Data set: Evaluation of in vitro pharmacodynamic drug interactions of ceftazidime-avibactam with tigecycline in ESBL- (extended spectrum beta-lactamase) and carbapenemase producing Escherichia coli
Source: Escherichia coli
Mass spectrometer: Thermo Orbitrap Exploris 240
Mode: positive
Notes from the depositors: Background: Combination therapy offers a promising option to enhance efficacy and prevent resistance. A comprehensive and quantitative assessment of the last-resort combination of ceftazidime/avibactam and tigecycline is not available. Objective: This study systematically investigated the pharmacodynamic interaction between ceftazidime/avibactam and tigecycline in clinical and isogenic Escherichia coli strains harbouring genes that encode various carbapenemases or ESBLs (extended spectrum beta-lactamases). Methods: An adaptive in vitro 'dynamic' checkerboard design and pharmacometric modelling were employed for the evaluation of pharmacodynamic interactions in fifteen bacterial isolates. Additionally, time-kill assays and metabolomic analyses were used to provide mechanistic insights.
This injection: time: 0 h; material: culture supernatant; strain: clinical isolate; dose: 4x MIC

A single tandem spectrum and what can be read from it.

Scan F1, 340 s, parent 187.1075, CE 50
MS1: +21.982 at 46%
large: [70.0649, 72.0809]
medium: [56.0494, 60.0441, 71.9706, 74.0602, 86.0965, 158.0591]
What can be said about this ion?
Fragments: 86.0965 C5H12N+, 72.0809 C4H10N+, 70.0649 C4H8N+, 60.0441 C2H6NO+. The ion is C8H15N2O3+. Class: Carboxylic acids and derivatives. (p = 1.00)
